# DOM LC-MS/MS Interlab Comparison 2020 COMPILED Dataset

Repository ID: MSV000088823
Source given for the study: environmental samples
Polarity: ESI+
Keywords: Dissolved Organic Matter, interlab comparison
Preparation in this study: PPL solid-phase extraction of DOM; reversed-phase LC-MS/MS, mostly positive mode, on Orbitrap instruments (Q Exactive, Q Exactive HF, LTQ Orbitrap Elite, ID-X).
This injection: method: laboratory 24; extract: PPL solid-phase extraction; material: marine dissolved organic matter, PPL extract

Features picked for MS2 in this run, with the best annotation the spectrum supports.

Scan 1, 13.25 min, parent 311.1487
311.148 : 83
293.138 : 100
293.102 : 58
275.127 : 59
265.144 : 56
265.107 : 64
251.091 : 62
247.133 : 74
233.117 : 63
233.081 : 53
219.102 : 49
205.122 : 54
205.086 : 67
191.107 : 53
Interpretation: Likely formula C16H22O6 ([M+H]+, ion C16H23O6+).
Peaks:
- 311.148 = C16H23O6+ precursor
- 293.138 = C16H21O5+ loss of H2O
- 275.127 = C16H19O4+ loss of 2 H2O
- 265.144 = C15H21O4+ loss of CH2O2
- 265.107 = C14H17O5+ loss of C2H6O
- 251.091 = C13H15O5+ loss of C3H8O
- 247.133 = C15H19O3+ loss of CH2O2 + H2O
- 233.117 = C14H17O3+ loss of C2H6O3
- 233.081 = C13H13O4+ loss of C3H10O2
- 219.102 = C13H15O3+ loss of C3H8O3
- 205.122 = C13H17O2+ loss of C3H6O4
- 205.086 = C12H13O3+ loss of C4H10O3
- 191.107 = C12H15O2+ loss of C4H8O4

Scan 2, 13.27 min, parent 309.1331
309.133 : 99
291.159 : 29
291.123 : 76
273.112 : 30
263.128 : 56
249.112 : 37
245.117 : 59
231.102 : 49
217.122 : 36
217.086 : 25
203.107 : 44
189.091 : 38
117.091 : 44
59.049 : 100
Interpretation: Likely formula C16H20O6 ([M+H]+, ion C16H21O6+).
Peaks:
- 309.133 = C16H21O6+ precursor
- 291.123 = C16H19O5+ loss of H2O
- 273.112 = C16H17O4+ loss of 2 H2O
- 263.128 = C15H19O4+ loss of CH2O2
- 249.112 = C14H17O4+ loss of C2H4O2
- 245.117 = C15H17O3+ loss of CH2O2 + H2O
- 231.102 = C14H15O3+ loss of C2H6O3
- 217.122 = C14H17O2+ loss of C2H4O4
- 217.086 = C13H13O3+ loss of C3H8O3
- 203.107 = C13H15O2+ loss of C3H6O4
- 189.091 = C12H13O2+ loss of C4H8O4
- 117.091 = C6H13O2+ loss of C10H8O4
- 59.049 = C3H7O+

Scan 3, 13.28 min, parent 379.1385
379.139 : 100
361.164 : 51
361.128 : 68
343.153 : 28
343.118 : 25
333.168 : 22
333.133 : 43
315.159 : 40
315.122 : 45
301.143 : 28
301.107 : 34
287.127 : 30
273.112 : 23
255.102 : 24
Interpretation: Ion formula C19H23O8+; adduct and structure open.
Peaks:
- 379.139 = C19H23O8+ precursor
- 361.128 = C19H21O7+ loss of H2O
- 343.118 = C19H19O6+ loss of 2 H2O
- 333.133 = C18H21O6+ loss of CH2O2
- 315.122 = C18H19O5+ loss of CH2O2 + H2O
- 301.143 = C18H21O4+ loss of CH2O4
- 301.107 = C17H17O5+ loss of C2H6O3
- 287.127 = C17H19O4+ loss of C2H4O4
- 273.112 = C16H17O4+ loss of C3H6O4
- 255.102 = C16H15O3+ loss of C3H8O5

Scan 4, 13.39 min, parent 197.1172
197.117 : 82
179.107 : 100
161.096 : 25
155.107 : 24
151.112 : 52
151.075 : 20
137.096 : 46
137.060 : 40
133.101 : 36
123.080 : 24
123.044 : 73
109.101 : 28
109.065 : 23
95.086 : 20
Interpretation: Likely formula C11H16O3 ([M+H]+, ion C11H17O3+).
Peaks:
- 197.117 = C11H17O3+ precursor
- 179.107 = C11H15O2+ loss of H2O
- 161.096 = C11H13O+ loss of 2 H2O
- 155.107 = C9H15O2+ loss of C2H2O
- 151.112 = C10H15O+ loss of CH2O2
- 151.075 = C9H11O2+ loss of C2H6O
- 137.096 = C9H13O+ loss of C2H4O2
- 137.060 = C8H9O2+ loss of C3H8O
- 133.101 = C10H13+ loss of CH2O2 + H2O
- 123.080 = C8H11O+ loss of C3H6O2
- 123.044 = C7H7O2+ loss of C4H10O
- 109.101 = C8H13+ loss of C3H4O3
- 109.065 = C7H9O+ loss of C4H8O2
- 95.086 = C7H11+ loss of C4H6O3
Chance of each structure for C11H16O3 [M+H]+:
- Loliolide, CC1(C)CC(O)CC2(C)OC(=O)C=C12 (24%)
- none of these (76%)

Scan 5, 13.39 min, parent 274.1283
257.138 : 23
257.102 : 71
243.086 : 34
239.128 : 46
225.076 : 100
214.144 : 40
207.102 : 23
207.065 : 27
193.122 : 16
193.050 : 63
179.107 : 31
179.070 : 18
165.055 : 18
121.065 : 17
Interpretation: Ion formula C12H20NO6+; adduct and structure open.
Peaks:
- 257.102 = C12H17O6+ loss of NH3
- 243.086 = C11H15O6+ loss of CH5N
- 225.076 = C11H13O5+ loss of CH7NO
- 207.065 = C11H11O4+ loss of CH9NO2
- 193.050 = C10H9O4+ loss of C2H11NO2
- 179.107 = C11H15O2+ loss of CH5NO4
- 179.070 = C10H11O3+ loss of C2H9NO3
- 165.055 = C9H9O3+ loss of C3H11NO3
- 121.065 = C8H9O+ loss of C4H11NO5
